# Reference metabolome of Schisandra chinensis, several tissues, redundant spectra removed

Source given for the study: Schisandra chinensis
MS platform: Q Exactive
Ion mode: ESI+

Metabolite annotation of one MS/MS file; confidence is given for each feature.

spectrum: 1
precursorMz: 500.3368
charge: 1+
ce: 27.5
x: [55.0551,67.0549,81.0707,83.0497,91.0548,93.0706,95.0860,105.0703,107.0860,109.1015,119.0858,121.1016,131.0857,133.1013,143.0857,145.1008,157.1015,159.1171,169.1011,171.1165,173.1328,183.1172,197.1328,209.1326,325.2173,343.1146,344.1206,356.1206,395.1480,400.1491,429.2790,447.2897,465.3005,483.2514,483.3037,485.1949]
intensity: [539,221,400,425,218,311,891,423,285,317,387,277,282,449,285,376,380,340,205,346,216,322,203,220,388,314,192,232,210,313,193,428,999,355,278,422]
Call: Ion C30H46NO5+, likely [M+NH4]+ of C30H42O5; structure open.
Assigned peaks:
  55.0551 C4H7+
  67.0549 C5H7+
  81.0707 C6H9+
  83.0497 C5H7O+
  91.0548 C7H7+
  93.0706 C7H9+
  95.0860 C7H11+
  105.0703 C8H9+
  107.0860 C8H11+
  109.1015 C8H13+
  119.0858 C9H11+
  121.1016 C9H13+
  131.0857 C10H11+
  133.1013 C10H13+
  143.0857 C11H11+
  145.1008 C11H13+
  157.1015 C12H13+
  159.1171 C12H15+
  169.1011 C13H13+
  171.1165 C13H15+
  173.1328 C13H17+
  183.1172 C14H15+
  197.1328 C15H17+
  209.1326 C16H17+
  325.2173 C22H29O2+
  429.2790 C30H37O2+ (loss of H9NO3)
  447.2897 C30H39O3+ (loss of 2 H2O + NH3)
  465.3005 C30H41O4+ (loss of H2O + NH3)

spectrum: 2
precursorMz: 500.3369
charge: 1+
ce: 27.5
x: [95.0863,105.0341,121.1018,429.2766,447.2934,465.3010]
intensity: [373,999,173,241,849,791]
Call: Ion formula C30H46NO5+; adduct and structure open.
Assigned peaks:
  95.0863 C7H11+
  105.0341 C7H5O+
  121.1018 C9H13+
  465.3010 C30H41O4+ (loss of H2O + NH3)

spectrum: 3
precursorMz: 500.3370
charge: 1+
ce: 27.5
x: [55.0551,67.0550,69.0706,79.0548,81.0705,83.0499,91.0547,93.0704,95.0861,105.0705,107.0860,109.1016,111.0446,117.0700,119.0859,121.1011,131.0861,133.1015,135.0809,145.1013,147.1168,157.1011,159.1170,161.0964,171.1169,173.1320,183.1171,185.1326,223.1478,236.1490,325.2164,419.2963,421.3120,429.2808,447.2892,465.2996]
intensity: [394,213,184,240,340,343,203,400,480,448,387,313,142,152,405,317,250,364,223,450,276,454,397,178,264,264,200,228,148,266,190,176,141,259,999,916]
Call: Ion formula C30H46NO5+; adduct and structure open.
Assigned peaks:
  55.0551 C4H7+
  67.0550 C5H7+
  69.0706 C5H9+
  79.0548 C6H7+
  81.0705 C6H9+
  83.0499 C5H7O+
  91.0547 C7H7+
  93.0704 C7H9+
  95.0861 C7H11+
  105.0705 C8H9+
  107.0860 C8H11+
  109.1016 C8H13+
  111.0446 C6H7O2+
  117.0700 C9H9+
  119.0859 C9H11+
  121.1011 C9H13+
  131.0861 C10H11+
  133.1015 C10H13+
  135.0809 C9H11O+
  145.1013 C11H13+
  147.1168 C11H15+
  157.1011 C12H13+
  159.1170 C12H15+
  161.0964 C11H13O+
  171.1169 C13H15+
  173.1320 C13H17+
  183.1171 C14H15+
  185.1326 C14H17+
  223.1478 C17H19+
  236.1490 C10H22NO5+
  325.2164 C22H29O2+
  419.2963 C29H39O2+ (loss of CH7NO3)
  421.3120 C29H41O2+ (loss of CH5NO3)
  429.2808 C30H37O2+ (loss of H9NO3)
  447.2892 C30H39O3+ (loss of 2 H2O + NH3)
  465.2996 C30H41O4+ (loss of H2O + NH3)

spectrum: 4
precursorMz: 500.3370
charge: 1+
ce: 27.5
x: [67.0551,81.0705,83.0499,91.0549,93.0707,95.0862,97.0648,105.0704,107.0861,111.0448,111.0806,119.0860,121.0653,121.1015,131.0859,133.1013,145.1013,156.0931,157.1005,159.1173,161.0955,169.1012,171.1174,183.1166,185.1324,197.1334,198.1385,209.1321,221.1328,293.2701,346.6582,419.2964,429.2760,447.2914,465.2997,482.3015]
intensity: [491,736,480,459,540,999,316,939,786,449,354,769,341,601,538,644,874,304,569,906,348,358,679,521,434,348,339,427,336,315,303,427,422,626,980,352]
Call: Ion C30H46NO5+, likely [M+NH4]+ of C30H42O5; structure open.
Assigned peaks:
  67.0551 C5H7+
  81.0705 C6H9+
  83.0499 C5H7O+
  91.0549 C7H7+
  93.0707 C7H9+
  95.0862 C7H11+
  97.0648 C6H9O+
  105.0704 C8H9+
  107.0861 C8H11+
  111.0448 C6H7O2+
  111.0806 C7H11O+
  119.0860 C9H11+
  121.0653 C8H9O+
  121.1015 C9H13+
  131.0859 C10H11+
  133.1013 C10H13+
  145.1013 C11H13+
  156.0931 C12H12+•
  157.1005 C12H13+
  159.1173 C12H15+
  161.0955 C11H13O+
  169.1012 C13H13+
  171.1174 C13H15+
  183.1166 C14H15+
  185.1324 C14H17+
  197.1334 C15H17+
  209.1321 C16H17+
  221.1328 C17H17+
  419.2964 C29H39O2+ (loss of CH7NO3)
  447.2914 C30H39O3+ (loss of 2 H2O + NH3)
  465.2997 C30H41O4+ (loss of H2O + NH3)

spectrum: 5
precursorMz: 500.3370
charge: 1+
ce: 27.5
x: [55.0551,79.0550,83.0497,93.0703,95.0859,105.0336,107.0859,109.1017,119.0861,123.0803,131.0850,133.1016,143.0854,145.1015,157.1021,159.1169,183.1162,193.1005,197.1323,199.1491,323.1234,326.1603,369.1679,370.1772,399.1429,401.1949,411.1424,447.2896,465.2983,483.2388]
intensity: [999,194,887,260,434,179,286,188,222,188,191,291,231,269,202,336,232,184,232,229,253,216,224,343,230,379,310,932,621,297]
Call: Ion C30H46NO5+, likely [M+NH4]+ of C30H42O5; structure open.
Assigned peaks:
  55.0551 C4H7+
  79.0550 C6H7+
  83.0497 C5H7O+
  93.0703 C7H9+
  95.0859 C7H11+
  105.0336 C7H5O+
  107.0859 C8H11+
  109.1017 C8H13+
  119.0861 C9H11+
  123.0803 C8H11O+
  131.0850 C10H11+
  133.1016 C10H13+
  143.0854 C11H11+
  145.1015 C11H13+
  157.1021 C12H13+
  159.1169 C12H15+
  183.1162 C14H15+
  197.1323 C15H17+
  199.1491 C15H19+
  370.1772 C22H26O5+•
  447.2896 C30H39O3+ (loss of 2 H2O + NH3)

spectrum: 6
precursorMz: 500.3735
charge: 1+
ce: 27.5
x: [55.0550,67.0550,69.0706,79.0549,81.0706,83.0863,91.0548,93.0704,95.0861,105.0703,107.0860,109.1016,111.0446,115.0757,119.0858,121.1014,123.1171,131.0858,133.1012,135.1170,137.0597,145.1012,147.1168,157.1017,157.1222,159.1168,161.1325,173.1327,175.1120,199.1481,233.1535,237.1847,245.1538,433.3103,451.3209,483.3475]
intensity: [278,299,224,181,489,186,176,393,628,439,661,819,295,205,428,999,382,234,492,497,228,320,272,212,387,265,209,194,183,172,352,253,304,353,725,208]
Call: Ion C31H50NO4+, likely [M+NH4]+ of C31H46O4; structure open.
Assigned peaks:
  55.0550 C4H7+
  67.0550 C5H7+
  69.0706 C5H9+
  79.0549 C6H7+
  81.0706 C6H9+
  83.0863 C6H11+
  91.0548 C7H7+
  93.0704 C7H9+
  95.0861 C7H11+
  105.0703 C8H9+
  107.0860 C8H11+
  109.1016 C8H13+
  111.0446 C6H7O2+
  115.0757 C6H11O2+
  119.0858 C9H11+
  121.1014 C9H13+
  123.1171 C9H15+
  131.0858 C10H11+
  133.1012 C10H13+
  135.1170 C10H15+
  137.0597 C8H9O2+
  145.1012 C11H13+
  147.1168 C11H15+
  157.1017 C12H13+
  157.1222 C9H17O2+
  159.1168 C12H15+
  161.1325 C12H17+
  173.1327 C13H17+
  175.1120 C12H15O+
  199.1481 C15H19+
  233.1535 C15H21O2+
  237.1847 C15H25O2+
  245.1538 C16H21O2+
  433.3103 C30H41O2+ (loss of CH9NO2)
  451.3209 C30H43O3+ (loss of CH7NO)
  483.3475 C31H47O4+ (loss of NH3)

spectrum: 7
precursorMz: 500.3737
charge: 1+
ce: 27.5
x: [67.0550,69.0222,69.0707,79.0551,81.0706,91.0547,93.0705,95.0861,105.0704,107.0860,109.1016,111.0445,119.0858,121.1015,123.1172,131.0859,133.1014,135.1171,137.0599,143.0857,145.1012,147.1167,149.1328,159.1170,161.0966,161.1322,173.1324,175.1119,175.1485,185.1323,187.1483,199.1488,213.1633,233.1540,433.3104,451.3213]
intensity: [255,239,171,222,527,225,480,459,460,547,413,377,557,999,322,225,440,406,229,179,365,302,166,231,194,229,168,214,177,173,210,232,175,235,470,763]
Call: Ion C31H50NO4+, likely [M+NH4]+ of C31H46O4; structure open.
Assigned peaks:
  67.0550 C5H7+
  69.0707 C5H9+
  79.0551 C6H7+
  81.0706 C6H9+
  91.0547 C7H7+
  93.0705 C7H9+
  95.0861 C7H11+
  105.0704 C8H9+
  107.0860 C8H11+
  109.1016 C8H13+
  111.0445 C6H7O2+
  119.0858 C9H11+
  121.1015 C9H13+
  123.1172 C9H15+
  131.0859 C10H11+
  133.1014 C10H13+
  135.1171 C10H15+
  137.0599 C8H9O2+
  143.0857 C11H11+
  145.1012 C11H13+
  147.1167 C11H15+
  149.1328 C11H17+
  159.1170 C12H15+
  161.0966 C11H13O+
  161.1322 C12H17+
  173.1324 C13H17+
  175.1119 C12H15O+
  175.1485 C13H19+
  185.1323 C14H17+
  187.1483 C14H19+
  199.1488 C15H19+
  213.1633 C16H21+
  233.1540 C15H21O2+
  433.3104 C30H41O2+ (loss of CH9NO2)
  451.3213 C30H43O3+ (loss of CH7NO)

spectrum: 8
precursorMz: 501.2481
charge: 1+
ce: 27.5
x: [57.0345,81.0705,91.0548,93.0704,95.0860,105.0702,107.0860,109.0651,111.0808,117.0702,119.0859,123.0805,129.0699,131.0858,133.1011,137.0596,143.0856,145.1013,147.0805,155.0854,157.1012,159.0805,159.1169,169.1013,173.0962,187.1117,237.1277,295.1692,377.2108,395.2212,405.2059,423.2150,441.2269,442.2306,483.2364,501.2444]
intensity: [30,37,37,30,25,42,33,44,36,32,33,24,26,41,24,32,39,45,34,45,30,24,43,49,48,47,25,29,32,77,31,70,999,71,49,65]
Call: Best ion formula, uncertain: C28H37O8+.
Assigned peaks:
  105.0702 C8H9+
  109.0651 C7H9O+
  131.0858 C10H11+
  145.1013 C11H13+
  155.0854 C12H11+
  159.1169 C12H15+
  169.1013 C13H13+
  173.0962 C12H13O+
  187.1117 C13H15O+
  395.2212 C25H31O4+
  441.2269 C26H33O6+ (loss of C2H4O2)
  501.2444 precursor

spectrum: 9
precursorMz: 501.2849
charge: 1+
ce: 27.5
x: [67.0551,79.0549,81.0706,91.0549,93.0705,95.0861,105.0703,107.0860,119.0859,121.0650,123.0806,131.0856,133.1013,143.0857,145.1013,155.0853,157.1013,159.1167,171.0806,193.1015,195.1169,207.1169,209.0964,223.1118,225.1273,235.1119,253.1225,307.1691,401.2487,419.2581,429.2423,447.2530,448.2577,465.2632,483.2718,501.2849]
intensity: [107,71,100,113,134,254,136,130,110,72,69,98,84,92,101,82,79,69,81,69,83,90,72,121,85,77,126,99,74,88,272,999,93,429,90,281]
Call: Ion formula C29H41O7+; adduct and structure open.
Assigned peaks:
  67.0551 C5H7+
  79.0549 C6H7+
  81.0706 C6H9+
  91.0549 C7H7+
  93.0705 C7H9+
  95.0861 C7H11+
  105.0703 C8H9+
  107.0860 C8H11+
  119.0859 C9H11+
  121.0650 C8H9O+
  123.0806 C8H11O+
  131.0856 C10H11+
  133.1013 C10H13+
  143.0857 C11H11+
  145.1013 C11H13+
  155.0853 C12H11+
  157.1013 C12H13+
  159.1167 C12H15+
  171.0806 C12H11O+
  193.1015 C15H13+
  195.1169 C15H15+
  207.1169 C16H15+
  209.0964 C15H13O+
  223.1118 C16H15O+
  225.1273 C16H17O+
  235.1119 C17H15O+
  253.1225 C17H17O2+
  307.1691 C21H23O2+
  401.2487 C28H33O2+
  419.2581 C28H35O3+ (loss of CH6O4)
  429.2423 C29H33O3+ (loss of H8O4)
  447.2530 C29H35O4+ (loss of 3 H2O)
  465.2632 C29H37O5+ (loss of 2 H2O)
  501.2849 precursor

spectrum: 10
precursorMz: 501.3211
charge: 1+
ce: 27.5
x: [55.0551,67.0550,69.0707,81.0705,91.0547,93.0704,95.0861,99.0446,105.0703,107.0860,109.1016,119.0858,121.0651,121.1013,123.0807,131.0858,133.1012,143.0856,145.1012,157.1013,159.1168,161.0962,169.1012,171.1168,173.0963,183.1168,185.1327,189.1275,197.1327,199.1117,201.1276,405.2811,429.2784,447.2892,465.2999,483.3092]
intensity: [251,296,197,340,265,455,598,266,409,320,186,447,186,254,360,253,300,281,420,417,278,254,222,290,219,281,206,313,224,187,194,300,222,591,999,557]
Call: Ion formula C30H45O6+; adduct and structure open.
Assigned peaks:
  55.0551 C4H7+
  67.0550 C5H7+
  69.0707 C5H9+
  81.0705 C6H9+
  91.0547 C7H7+
  93.0704 C7H9+
  95.0861 C7H11+
  99.0446 C5H7O2+
  105.0703 C8H9+
  107.0860 C8H11+
  109.1016 C8H13+
  119.0858 C9H11+
  121.0651 C8H9O+
  121.1013 C9H13+
  123.0807 C8H11O+
  131.0858 C10H11+
  133.1012 C10H13+
  143.0856 C11H11+
  145.1012 C11H13+
  157.1013 C12H13+
  159.1168 C12H15+
  161.0962 C11H13O+
  169.1012 C13H13+
  171.1168 C13H15+
  173.0963 C12H13O+
  183.1168 C14H15+
  185.1327 C14H17+
  189.1275 C13H17O+
  197.1327 C15H17+
  199.1117 C14H15O+
  201.1276 C14H17O+
  429.2784 C30H37O2+ (loss of H8O4)
  447.2892 C30H39O3+ (loss of 3 H2O)
  465.2999 C30H41O4+ (loss of 2 H2O)

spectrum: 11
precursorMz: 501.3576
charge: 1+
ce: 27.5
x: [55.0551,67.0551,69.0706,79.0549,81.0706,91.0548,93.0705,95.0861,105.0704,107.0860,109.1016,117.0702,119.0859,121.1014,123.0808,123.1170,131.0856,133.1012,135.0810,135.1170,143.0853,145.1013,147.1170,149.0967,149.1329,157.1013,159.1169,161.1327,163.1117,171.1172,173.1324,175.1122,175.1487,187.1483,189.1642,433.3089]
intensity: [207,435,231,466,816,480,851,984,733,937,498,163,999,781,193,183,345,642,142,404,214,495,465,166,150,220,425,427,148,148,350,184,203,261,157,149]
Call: Ion formula C31H49O5+; adduct and structure open. Likely class: Prenol lipids.
Assigned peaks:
  55.0551 C4H7+
  67.0551 C5H7+
  69.0706 C5H9+
  79.0549 C6H7+
  81.0706 C6H9+
  91.0548 C7H7+
  93.0705 C7H9+
  95.0861 C7H11+
  105.0704 C8H9+
  107.0860 C8H11+
  109.1016 C8H13+
  117.0702 C9H9+
  119.0859 C9H11+
  121.1014 C9H13+
  123.0808 C8H11O+
  123.1170 C9H15+
  131.0856 C10H11+
  133.1012 C10H13+
  135.0810 C9H11O+
  135.1170 C10H15+
  143.0853 C11H11+
  145.1013 C11H13+
  147.1170 C11H15+
  149.0967 C10H13O+
  149.1329 C11H17+
  157.1013 C12H13+
  159.1169 C12H15+
  161.1327 C12H17+
  163.1117 C11H15O+
  171.1172 C13H15+
  173.1324 C13H17+
  175.1122 C12H15O+
  175.1487 C13H19+
  187.1483 C14H19+
  189.1642 C14H21+

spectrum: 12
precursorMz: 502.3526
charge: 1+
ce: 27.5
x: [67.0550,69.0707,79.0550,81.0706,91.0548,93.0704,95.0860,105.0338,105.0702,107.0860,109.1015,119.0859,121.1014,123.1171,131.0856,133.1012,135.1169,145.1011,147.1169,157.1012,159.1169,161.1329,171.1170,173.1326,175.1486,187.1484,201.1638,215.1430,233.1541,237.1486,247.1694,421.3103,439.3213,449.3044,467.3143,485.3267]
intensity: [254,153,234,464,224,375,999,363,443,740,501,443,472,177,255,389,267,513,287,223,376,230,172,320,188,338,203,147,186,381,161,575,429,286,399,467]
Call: Ion formula C30H48NO5+; adduct and structure open.
Assigned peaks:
  67.0550 C5H7+
  69.0707 C5H9+
  79.0550 C6H7+
  81.0706 C6H9+
  91.0548 C7H7+
  93.0704 C7H9+
  95.0860 C7H11+
  105.0338 C7H5O+
  105.0702 C8H9+
  107.0860 C8H11+
  109.1015 C8H13+
  119.0859 C9H11+
  121.1014 C9H13+
  123.1171 C9H15+
  131.0856 C10H11+
  133.1012 C10H13+
  135.1169 C10H15+
  145.1011 C11H13+
  147.1169 C11H15+
  157.1012 C12H13+
  159.1169 C12H15+
  161.1329 C12H17+
  171.1170 C13H15+
  173.1326 C13H17+
  175.1486 C13H19+
  187.1484 C14H19+
  201.1638 C15H21+
  215.1430 C15H19O+
  233.1541 C15H21O2+
  237.1486 C14H21O3+
  247.1694 C16H23O2+
  421.3103 C29H41O2+ (loss of CH7NO3)
  439.3213 C29H43O3+ (loss of CH5NO2)
  449.3044 C30H41O3+ (loss of 2 H2O + NH3)
  485.3267 C30H45O5+ (loss of NH3)

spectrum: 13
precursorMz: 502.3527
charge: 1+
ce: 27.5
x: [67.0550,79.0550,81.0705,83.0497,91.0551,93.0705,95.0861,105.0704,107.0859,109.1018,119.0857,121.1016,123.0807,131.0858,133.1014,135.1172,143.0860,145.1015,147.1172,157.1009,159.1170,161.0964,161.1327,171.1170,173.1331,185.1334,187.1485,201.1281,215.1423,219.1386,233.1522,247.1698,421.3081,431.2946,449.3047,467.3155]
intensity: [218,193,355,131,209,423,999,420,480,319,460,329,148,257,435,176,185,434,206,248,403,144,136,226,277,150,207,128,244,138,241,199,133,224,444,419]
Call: Ion C30H48NO5+, likely [M+NH4]+ of C30H44O5; structure open.
Assigned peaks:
  67.0550 C5H7+
  79.0550 C6H7+
  81.0705 C6H9+
  83.0497 C5H7O+
  91.0551 C7H7+
  93.0705 C7H9+
  95.0861 C7H11+
  105.0704 C8H9+
  107.0859 C8H11+
  109.1018 C8H13+
  119.0857 C9H11+
  121.1016 C9H13+
  123.0807 C8H11O+
  131.0858 C10H11+
  133.1014 C10H13+
  135.1172 C10H15+
  143.0860 C11H11+
  145.1015 C11H13+
  147.1172 C11H15+
  157.1009 C12H13+
  159.1170 C12H15+
  161.0964 C11H13O+
  161.1327 C12H17+
  171.1170 C13H15+
  173.1331 C13H17+
  185.1334 C14H17+
  187.1485 C14H19+
  201.1281 C14H17O+
  219.1386 C14H19O2+
  247.1698 C16H23O2+
  431.2946 C30H39O2+ (loss of H9NO3)
  449.3047 C30H41O3+ (loss of 2 H2O + NH3)
  467.3155 C30H43O4+ (loss of H2O + NH3)

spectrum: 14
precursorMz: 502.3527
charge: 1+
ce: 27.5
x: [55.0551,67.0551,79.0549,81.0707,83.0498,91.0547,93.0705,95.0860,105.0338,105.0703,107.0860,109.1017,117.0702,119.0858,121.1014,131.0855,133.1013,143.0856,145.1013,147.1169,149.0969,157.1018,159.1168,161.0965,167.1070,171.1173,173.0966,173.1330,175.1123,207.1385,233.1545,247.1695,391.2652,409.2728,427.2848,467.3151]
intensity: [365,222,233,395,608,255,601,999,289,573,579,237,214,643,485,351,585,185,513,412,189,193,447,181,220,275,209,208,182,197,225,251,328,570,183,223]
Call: Ion C30H48NO5+, likely [M+NH4]+ of C30H44O5; structure open.
Assigned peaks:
  55.0551 C4H7+
  67.0551 C5H7+
  79.0549 C6H7+
  81.0707 C6H9+
  83.0498 C5H7O+
  91.0547 C7H7+
  93.0705 C7H9+
  95.0860 C7H11+
  105.0338 C7H5O+
  105.0703 C8H9+
  107.0860 C8H11+
  109.1017 C8H13+
  117.0702 C9H9+
  119.0858 C9H11+
  121.1014 C9H13+
  131.0855 C10H11+
  133.1013 C10H13+
  143.0856 C11H11+
  145.1013 C11H13+
  147.1169 C11H15+
  149.0969 C10H13O+
  157.1018 C12H13+
  159.1168 C12H15+
  161.0965 C11H13O+
  167.1070 C10H15O2+
  171.1173 C13H15+
  173.0966 C12H13O+
  173.1330 C13H17+
  175.1123 C12H15O+
  207.1385 C13H19O2+
  233.1545 C15H21O2+
  247.1695 C16H23O2+
  427.2848 C27H39O4+ (loss of C3H9NO)
  467.3151 C30H43O4+ (loss of H2O + NH3)

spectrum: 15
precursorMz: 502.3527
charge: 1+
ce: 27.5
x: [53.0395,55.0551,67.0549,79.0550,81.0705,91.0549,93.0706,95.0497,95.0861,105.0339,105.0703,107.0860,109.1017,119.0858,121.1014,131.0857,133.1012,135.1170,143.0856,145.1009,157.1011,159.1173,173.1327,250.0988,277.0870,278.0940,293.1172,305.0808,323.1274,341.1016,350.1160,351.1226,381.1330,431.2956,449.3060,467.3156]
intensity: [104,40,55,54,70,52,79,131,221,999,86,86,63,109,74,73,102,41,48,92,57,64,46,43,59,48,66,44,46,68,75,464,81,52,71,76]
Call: Ion C30H48NO5+, likely [M+NH4]+ of C30H44O5; structure open.
Assigned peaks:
  53.0395 C4H5+
  55.0551 C4H7+
  67.0549 C5H7+
  79.0550 C6H7+
  81.0705 C6H9+
  91.0549 C7H7+
  93.0706 C7H9+
  95.0497 C6H7O+
  95.0861 C7H11+
  105.0339 C7H5O+
  105.0703 C8H9+
  107.0860 C8H11+
  109.1017 C8H13+
  119.0858 C9H11+
  121.1014 C9H13+
  131.0857 C10H11+
  133.1012 C10H13+
  135.1170 C10H15+
  143.0856 C11H11+
  145.1009 C11H13+
  157.1011 C12H13+
  159.1173 C12H15+
  173.1327 C13H17+
  431.2956 C30H39O2+ (loss of H9NO3)
  449.3060 C30H41O3+ (loss of 2 H2O + NH3)
  467.3156 C30H43O4+ (loss of H2O + NH3)

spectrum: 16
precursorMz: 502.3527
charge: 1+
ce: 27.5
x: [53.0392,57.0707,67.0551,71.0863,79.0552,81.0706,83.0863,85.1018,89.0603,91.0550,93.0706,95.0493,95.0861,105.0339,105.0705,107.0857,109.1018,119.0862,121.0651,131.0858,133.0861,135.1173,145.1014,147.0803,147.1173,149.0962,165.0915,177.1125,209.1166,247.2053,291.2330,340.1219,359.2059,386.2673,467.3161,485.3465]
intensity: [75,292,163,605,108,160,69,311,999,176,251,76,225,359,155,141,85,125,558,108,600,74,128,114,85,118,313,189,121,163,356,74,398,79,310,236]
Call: Ion formula C30H48NO5+; adduct and structure open.
Assigned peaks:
  53.0392 C4H5+
  57.0707 C4H9+
  67.0551 C5H7+
  71.0863 C5H11+
  79.0552 C6H7+
  81.0706 C6H9+
  83.0863 C6H11+
  85.1018 C6H13+
  91.0550 C7H7+
  93.0706 C7H9+
  95.0493 C6H7O+
  95.0861 C7H11+
  105.0339 C7H5O+
  105.0705 C8H9+
  107.0857 C8H11+
  109.1018 C8H13+
  119.0862 C9H11+
  121.0651 C8H9O+
  131.0858 C10H11+
  135.1173 C10H15+
  145.1014 C11H13+
  147.0803 C10H11O+
  147.1173 C11H15+
  149.0962 C10H13O+
  165.0915 C10H13O2+
  247.2053 C17H27O+
  291.2330 C19H31O2+
  467.3161 C30H43O4+ (loss of H2O + NH3)

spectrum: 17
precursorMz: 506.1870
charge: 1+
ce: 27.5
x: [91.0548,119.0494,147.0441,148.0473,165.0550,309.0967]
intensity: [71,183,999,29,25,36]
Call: Ion C21H32NO13+, likely [M+NH4]+ of C21H28O13; structure open. Likely class: Cinnamic acids and derivatives.
Assigned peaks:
  91.0548 C7H7+
  119.0494 C8H7O+
  147.0441 C9H7O2+
Candidates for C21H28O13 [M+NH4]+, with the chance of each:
  O=C(C=Cc1ccc(OC2OC(CO)C(O)C(O)C2O)cc1)OC1OC(CO)C(O)C(O)C1O (in silico): 20%
  something else: 80%

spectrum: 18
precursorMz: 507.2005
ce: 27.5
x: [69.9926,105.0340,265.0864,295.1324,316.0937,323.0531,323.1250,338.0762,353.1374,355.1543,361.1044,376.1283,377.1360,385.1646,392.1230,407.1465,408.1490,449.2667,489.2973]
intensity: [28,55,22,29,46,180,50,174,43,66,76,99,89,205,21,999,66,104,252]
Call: Unassigned.
